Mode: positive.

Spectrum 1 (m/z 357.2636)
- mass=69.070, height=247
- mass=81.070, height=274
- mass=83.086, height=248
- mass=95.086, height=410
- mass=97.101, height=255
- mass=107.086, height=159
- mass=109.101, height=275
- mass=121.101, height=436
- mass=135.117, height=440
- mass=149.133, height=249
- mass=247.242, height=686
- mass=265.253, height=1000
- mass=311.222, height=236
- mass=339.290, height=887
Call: Likely formula C20H36O5 ([M+H]+, ion C20H37O5+). Confidence 0.92. RT = 23.6 min

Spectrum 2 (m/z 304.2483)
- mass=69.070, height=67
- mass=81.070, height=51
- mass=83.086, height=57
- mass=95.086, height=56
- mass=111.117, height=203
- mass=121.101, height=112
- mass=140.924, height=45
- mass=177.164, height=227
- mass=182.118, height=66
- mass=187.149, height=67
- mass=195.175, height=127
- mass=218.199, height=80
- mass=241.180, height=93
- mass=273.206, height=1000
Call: Peaks explained: 273.206 C15H29O4+, 177.164 C13H21+, 111.117 C8H15+. Likely formula C16H30O4 ([M+NH4]+, ion C16H34NO4+). Confidence 0.93. RT = 23.7 min

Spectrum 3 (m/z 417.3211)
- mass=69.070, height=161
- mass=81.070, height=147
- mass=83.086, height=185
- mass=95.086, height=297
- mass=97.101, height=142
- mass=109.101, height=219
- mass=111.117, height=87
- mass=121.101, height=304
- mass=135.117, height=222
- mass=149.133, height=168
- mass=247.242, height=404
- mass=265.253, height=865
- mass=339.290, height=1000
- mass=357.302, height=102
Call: Fragment formulas: 339.290 C21H39O3+, 265.253 C18H33O+. Likely formula C23H44O6 ([M+H]+, ion C23H45O6+). Confidence 0.99. RT = 23.8 min

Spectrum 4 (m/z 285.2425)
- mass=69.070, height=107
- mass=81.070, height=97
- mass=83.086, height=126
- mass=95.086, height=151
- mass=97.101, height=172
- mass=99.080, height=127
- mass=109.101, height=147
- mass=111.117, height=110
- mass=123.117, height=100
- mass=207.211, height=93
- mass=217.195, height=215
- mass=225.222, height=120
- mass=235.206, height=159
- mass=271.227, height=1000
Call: Assigned ions: 271.227 C16H31O3+, 217.195 C16H25+. Ion formula C17H33O3+; adduct and structure open. Confidence 1.00. RT = 23.8 min

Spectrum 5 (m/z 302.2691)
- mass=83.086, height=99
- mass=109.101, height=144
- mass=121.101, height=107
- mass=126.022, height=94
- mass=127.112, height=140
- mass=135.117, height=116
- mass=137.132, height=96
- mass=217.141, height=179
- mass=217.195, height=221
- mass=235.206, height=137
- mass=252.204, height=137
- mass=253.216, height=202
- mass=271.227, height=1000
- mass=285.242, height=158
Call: Likely formula C17H32O3 ([M+NH4]+, ion C17H36NO3+). Confidence 0.92. RT = 24.0 min

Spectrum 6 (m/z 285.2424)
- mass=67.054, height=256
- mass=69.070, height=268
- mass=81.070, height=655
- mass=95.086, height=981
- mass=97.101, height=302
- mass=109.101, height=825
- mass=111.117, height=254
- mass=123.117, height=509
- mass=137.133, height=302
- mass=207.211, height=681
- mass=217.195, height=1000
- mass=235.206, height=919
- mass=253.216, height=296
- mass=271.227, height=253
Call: Fragments: 235.206 C16H27O+, 217.195 C16H25+, 207.211 C15H27+, 109.101 C8H13+, 95.086 C7H11+, 81.070 C6H9+. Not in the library, but it fragments like Nephrosteranic acid (CCCCCCCCCCCC1OC(=O)C(C)C1C(=O)O) offset by -13.9793 = +H2 -O. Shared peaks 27, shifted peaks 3. Formula C17H32O3, [M+H]+. Treat the relationship as a lead only. RT = 24.2 min

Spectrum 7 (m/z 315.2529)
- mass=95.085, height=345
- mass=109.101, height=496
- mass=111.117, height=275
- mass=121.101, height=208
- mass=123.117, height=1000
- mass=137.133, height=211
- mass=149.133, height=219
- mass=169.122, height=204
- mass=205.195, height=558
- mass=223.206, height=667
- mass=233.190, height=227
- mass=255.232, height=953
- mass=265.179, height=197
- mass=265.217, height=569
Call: Likely formula C18H34O4 ([M+H]+, ion C18H35O4+). Confidence 0.95. RT = 24.2 min

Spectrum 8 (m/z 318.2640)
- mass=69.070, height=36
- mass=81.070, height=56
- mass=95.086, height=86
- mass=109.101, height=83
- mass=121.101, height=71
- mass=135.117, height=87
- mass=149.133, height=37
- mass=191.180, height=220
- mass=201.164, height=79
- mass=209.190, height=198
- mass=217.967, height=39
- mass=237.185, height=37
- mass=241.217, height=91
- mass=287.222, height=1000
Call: Ion formula C17H36NO4+; adduct and structure open. Confidence 1.00. RT = 24.3 min

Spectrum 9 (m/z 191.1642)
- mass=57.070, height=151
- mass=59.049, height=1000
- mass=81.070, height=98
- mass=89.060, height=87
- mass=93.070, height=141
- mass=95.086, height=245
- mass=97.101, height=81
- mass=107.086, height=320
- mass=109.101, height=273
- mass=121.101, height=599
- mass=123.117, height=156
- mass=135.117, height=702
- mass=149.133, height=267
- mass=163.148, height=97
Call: Fragment formulas: 121.101 C9H13+, 107.086 C8H11+, 59.049 C3H7O+. Likely formula C10H22O3 ([M+H]+, ion C10H23O3+). Confidence 0.85. RT = 24.3 min

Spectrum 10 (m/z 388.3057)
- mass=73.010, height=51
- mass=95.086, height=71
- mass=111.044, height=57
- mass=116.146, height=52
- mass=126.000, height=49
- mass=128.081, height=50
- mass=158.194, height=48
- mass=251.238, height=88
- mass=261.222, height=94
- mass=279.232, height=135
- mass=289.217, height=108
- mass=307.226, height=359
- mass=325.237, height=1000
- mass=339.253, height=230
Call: Peaks explained: 339.253 C20H35O4+, 325.237 C19H33O4+, 307.226 C19H31O3+. Likely formula C21H38O5 ([M+NH4]+, ion C21H42NO5+). Confidence 0.93. RT = 24.4 min

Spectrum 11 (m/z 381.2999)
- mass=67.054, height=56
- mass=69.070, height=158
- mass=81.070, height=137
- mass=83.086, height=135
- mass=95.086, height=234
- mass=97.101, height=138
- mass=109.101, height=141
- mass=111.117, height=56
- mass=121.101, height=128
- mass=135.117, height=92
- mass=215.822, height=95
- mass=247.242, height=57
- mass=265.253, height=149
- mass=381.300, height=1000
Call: Fragments: 95.086 C7H11+, 69.070 C5H9+. Ion formula C23H41O4+; adduct and structure open. Confidence 1.00. RT = 24.4 min

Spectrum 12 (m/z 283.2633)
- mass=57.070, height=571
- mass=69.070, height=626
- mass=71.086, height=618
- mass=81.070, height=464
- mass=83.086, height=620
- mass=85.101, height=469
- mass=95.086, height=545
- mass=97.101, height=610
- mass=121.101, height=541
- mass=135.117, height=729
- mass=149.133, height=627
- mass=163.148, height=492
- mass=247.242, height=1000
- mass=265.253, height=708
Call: Ion formula C18H35O2+; adduct and structure open. Confidence 1.00. RT = 24.5 min

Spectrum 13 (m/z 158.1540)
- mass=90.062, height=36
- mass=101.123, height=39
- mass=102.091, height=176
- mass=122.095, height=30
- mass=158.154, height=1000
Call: Likely formula C9H19NO ([M+H]+, ion C9H20NO+). Confidence 0.92. RT = 24.6 min

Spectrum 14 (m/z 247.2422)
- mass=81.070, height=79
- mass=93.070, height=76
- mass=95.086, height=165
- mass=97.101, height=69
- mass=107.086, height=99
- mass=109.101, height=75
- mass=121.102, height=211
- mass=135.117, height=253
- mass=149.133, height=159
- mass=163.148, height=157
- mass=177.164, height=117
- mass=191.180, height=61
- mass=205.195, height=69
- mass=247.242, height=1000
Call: Assigned ions: 135.117 C10H15+, 121.102 C9H13+, 95.086 C7H11+. Ion formula C18H31+; adduct and structure open. Confidence 1.00. RT = 24.6 min

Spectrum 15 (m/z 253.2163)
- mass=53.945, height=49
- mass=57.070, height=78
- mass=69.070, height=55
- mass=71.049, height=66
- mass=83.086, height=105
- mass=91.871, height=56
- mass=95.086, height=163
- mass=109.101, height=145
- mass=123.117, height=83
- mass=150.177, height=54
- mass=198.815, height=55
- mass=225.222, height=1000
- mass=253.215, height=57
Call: Ion formula C16H29O2+; adduct and structure open. Confidence 0.98. RT = 24.7 min.
Structure candidates for C16H30O3 [M+H-H2O]+, most likely first: 5-Oxohexadecanoic acid, CCCCCCCCCCCC(=O)CCCC(=O)O (0.18) | none of these (0.82)

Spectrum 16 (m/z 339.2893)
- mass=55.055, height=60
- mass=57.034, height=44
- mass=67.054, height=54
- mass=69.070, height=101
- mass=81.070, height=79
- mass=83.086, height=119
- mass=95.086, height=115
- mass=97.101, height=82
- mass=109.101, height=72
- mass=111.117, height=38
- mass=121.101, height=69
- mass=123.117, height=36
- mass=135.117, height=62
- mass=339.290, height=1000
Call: Ion formula C21H39O3+; adduct and structure open. Confidence 1.00. RT = 24.8 min

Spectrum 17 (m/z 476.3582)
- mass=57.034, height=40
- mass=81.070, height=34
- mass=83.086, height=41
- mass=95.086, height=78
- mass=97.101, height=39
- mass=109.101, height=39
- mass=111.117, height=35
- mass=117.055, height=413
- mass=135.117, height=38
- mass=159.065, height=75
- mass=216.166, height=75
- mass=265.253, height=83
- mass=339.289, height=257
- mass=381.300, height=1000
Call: Likely formula C25H46O7 ([M+NH4]+, ion C25H50NO7+). Confidence 0.99. RT = 25.0 min.
Structure candidates for C25H46O7 [M+NH4]+, most likely first: CCCCCCCCCCCCCCCC(CC(=O)OC(CO)COC(C)=O)OC(C)=O (0.09) | none of these (0.91)

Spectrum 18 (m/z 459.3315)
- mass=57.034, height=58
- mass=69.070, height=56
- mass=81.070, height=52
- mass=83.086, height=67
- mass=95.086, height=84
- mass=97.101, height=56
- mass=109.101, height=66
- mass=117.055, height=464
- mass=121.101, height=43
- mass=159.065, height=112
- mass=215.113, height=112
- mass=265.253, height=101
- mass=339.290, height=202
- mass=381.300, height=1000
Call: Fragments: 381.300 C23H41O4+, 339.290 C21H39O3+, 159.065 C7H11O4+, 117.055 C5H9O3+. Likely formula C25H46O7 ([M+H]+, ion C25H47O7+). Confidence 0.99. RT = 25.1 min.
Structure candidates for C25H46O7 [M+H]+, most likely first: CCCCCCCCCCCCCCCC(CC(=O)OC(CO)COC(C)=O)OC(C)=O (0.09) | none of these (0.91)

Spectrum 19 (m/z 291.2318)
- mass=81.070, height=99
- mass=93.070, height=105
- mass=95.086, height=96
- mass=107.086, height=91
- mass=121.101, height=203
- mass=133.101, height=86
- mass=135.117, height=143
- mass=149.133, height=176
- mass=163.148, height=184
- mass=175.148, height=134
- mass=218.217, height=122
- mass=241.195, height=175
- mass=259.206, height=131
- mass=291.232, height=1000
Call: Peaks explained: 241.195 C18H25+, 163.148 C12H19+, 149.133 C11H17+, 121.101 C9H13+. Ion formula C19H31O2+; adduct and structure open. Confidence 1.00. RT = 25.3 min

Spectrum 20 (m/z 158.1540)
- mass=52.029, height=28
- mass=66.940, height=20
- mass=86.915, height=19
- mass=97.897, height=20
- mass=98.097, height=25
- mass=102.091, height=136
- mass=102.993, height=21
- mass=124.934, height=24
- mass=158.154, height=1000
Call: Likely formula C9H19NO ([M+H]+, ion C9H20NO+). Confidence 0.94. RT = 25.3 min

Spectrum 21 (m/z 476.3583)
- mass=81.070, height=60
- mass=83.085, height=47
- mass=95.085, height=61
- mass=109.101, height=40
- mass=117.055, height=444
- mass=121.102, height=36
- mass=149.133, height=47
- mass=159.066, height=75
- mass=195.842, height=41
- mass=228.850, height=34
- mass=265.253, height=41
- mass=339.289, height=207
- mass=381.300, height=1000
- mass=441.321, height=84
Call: Ion formula C25H50NO7+; adduct and structure open. Confidence 1.00. RT = 25.4 min

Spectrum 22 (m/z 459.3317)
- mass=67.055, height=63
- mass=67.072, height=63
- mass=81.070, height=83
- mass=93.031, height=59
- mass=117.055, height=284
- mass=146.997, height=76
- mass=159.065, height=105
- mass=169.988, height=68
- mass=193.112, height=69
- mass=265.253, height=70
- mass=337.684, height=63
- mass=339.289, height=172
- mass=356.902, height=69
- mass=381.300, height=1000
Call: Likely formula C25H46O7 ([M+H]+, ion C25H47O7+). Confidence 0.94. RT = 25.4 min.
Structure candidates for C25H46O7 [M+H]+, most likely first: CCCCCCCCCCCCCCCC(CC(=O)OC(CO)COC(C)=O)OC(C)=O (0.09) | none of these (0.91)

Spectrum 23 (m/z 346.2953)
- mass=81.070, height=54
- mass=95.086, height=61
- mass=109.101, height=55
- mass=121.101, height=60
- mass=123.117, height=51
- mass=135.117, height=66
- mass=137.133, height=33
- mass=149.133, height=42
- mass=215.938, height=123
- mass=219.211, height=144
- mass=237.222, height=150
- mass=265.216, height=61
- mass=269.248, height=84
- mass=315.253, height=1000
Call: Ion formula C19H40NO4+; adduct and structure open. Confidence 1.00. RT = 25.8 min

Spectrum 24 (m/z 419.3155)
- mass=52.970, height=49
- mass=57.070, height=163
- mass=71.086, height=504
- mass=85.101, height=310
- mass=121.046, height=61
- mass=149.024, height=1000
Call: The ion is best explained as C26H43O4+. RT = 26.9 min

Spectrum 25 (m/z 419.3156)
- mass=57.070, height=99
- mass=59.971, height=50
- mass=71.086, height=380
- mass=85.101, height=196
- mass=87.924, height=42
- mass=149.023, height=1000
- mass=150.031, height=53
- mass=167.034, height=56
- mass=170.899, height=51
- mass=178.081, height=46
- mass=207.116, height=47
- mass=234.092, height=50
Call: The ion is best explained as C26H43O4+. RT = 27.2 min

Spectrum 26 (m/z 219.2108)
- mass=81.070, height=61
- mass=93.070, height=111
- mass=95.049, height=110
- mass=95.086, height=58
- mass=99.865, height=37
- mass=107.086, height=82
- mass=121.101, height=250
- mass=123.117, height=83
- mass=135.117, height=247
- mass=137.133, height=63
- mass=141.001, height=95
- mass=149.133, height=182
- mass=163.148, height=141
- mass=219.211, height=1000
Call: Assigned ions: 163.148 C12H19+, 149.133 C11H17+, 135.117 C10H15+, 123.117 C9H15+, 121.101 C9H13+, 93.070 C7H9+. Ion formula C16H27+; adduct and structure open. Confidence 1.00. RT = 27.4 min

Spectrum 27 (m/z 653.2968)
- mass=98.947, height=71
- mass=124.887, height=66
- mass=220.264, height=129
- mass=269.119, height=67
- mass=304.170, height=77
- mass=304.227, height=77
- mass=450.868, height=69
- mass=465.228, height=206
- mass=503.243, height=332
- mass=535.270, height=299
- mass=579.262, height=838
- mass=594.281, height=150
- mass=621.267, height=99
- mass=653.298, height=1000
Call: Fragments: 579.262 C34H35N4O5+, 503.243 C31H35O6+, 304.227 C19H30NO2+. Likely formula C37H40N4O7 ([M+H]+, ion C37H41N4O7+). Class: Tetrapyrroles and derivatives. Confidence 0.90. RT = 28.4 min.
Structure candidates for C37H40N4O7 [M+H]+, most likely first: C=Cc1c(C)c2cc3nc(c4c5nc(cc6[nH]c(cc1[nH]2)c(C)c6CC)C(C)=C5C(=O)OC4(OC)C(=O)OC)C(CCC(=O)OC)C3C (0.29) | C=Cc1c2[nH]c(c1C)C=C1N=C(C(=C(O)C(=O)OC)C3=NC(=CC4=NC(=C2)C(C)=C4CC)C(C)=C3C(=O)OC)C(CCC(=O)OC)C1C (0.24) | CCC1=C(C=O)c2cc3[nH]c(cc4nc(c5c6[nH]c(cc1n2)c(C)c6C(=O)C5(OC)C(=O)OC)C(CCC(=O)OC)C4C)c(C)c3CC (in silico) (0.03) | none of these (0.44)

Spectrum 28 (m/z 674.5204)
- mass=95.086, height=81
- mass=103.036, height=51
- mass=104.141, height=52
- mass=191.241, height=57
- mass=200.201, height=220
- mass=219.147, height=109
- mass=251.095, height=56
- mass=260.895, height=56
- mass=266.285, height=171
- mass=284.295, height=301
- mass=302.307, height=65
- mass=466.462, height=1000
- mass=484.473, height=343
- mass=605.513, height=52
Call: Main product ions: 484.473 C30H62NO3+, 466.462 C30H60NO2+, 284.295 C18H38NO+. Likely formula C37H71NO9 ([M+H]+, ion C37H72NO9+). Class: Sphingolipids. Confidence 0.93. RT = 29.4 min

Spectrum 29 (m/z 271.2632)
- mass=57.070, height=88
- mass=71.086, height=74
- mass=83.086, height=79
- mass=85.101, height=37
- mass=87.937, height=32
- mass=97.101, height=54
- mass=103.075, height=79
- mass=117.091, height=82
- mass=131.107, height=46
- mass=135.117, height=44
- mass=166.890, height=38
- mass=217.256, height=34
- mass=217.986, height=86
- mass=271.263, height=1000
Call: Main product ions: 117.091 C6H13O2+, 103.075 C5H11O2+, 97.101 C7H13+, 83.086 C6H11+, 71.086 C5H11+, 57.070 C4H9+. Likely formula C17H34O2 ([M+H]+, ion C17H35O2+). Confidence 0.99. RT = 30.1 min.
Structure candidates for C17H34O2 [M+H]+, most likely first: Methyl hexadecanoate, CCCCCCCCCCCCCCCC(=O)OC (0.30) | none of these (0.70)

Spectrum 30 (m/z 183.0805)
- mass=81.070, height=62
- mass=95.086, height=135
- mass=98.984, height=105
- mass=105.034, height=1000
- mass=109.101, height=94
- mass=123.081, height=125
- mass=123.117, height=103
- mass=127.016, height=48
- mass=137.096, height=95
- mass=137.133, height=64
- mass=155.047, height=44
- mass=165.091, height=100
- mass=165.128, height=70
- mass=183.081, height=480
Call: Likely formula C13H10O ([M+H]+, ion C13H11O+). Confidence 0.98. RT = 34.7 min.
Structure candidates for C13H10O [M+H]+, most likely first: Benzophenone, O=C(c1ccccc1)c1ccccc1 (0.36) | none of these (0.64)

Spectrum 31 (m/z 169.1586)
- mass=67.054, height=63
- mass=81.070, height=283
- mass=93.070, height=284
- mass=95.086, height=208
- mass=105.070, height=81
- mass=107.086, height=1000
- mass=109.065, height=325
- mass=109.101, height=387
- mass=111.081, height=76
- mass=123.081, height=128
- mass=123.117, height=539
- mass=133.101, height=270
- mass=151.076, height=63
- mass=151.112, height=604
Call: Peaks explained: 123.117 C9H15+, 109.101 C8H13+, 107.086 C8H11+. Likely formula C11H20O ([M+H]+, ion C11H21O+). Confidence 0.90. RT = 35.0 min

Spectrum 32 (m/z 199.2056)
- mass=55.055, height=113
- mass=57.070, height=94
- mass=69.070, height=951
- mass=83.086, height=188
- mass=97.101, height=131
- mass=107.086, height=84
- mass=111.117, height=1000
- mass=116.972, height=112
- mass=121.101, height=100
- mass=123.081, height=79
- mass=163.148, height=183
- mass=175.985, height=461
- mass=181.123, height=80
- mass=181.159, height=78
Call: Likely formula C13H26O ([M+H]+, ion C13H27O+). Confidence 0.96. RT = 35.2 min

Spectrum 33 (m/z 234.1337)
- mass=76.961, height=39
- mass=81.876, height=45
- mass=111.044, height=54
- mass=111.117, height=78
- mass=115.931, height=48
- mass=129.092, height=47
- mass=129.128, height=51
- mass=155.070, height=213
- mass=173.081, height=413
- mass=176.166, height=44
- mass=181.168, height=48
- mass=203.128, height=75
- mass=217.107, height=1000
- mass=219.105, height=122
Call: [M+NH4]+ of C10H16O5: Lactone G (AA-DEG), O=C1CCCCC(=O)OCCOCCO1, or an isomer much like it. Confidence 0.90. RT = 35.3 min.
Structure candidates for C10H16O5 [M+NH4]+, most likely first: Lactone G (AA-DEG), O=C1CCCCC(=O)OCCOCCO1 (0.45) | none of these (0.55)

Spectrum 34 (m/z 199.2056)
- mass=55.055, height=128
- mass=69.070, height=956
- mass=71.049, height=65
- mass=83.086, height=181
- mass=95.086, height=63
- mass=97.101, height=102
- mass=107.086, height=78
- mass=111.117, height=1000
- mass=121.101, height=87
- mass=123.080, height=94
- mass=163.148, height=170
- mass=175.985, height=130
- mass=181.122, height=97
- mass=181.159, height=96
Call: Likely formula C13H26O ([M+H]+, ion C13H27O+). Confidence 0.96. RT = 35.5 min

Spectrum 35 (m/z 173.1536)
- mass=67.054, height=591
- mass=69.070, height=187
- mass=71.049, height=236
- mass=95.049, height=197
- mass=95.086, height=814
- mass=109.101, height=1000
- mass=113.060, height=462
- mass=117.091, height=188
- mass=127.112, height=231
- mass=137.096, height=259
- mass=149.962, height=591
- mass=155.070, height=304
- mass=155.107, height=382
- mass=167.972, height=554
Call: Likely formula C10H20O2 ([M+H]+, ion C10H21O2+). Confidence 0.95. RT = 36.2 min

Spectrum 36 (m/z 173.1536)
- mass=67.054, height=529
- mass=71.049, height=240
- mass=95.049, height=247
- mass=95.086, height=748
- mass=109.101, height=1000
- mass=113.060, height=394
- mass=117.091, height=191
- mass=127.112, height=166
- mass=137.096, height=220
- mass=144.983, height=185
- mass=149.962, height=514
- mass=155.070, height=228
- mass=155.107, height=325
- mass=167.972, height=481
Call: Likely formula C10H20O2 ([M+H]+, ion C10H21O2+). Confidence 0.95. RT = 36.6 min

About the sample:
Source given for the study: environmental samples
Study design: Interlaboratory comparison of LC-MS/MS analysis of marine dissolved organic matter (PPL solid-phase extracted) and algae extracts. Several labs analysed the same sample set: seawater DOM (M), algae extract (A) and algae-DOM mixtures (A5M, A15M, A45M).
Extract: PPL solid-phase extraction
Method: laboratory 24
Material: algae extract 15% in marine DOM
Data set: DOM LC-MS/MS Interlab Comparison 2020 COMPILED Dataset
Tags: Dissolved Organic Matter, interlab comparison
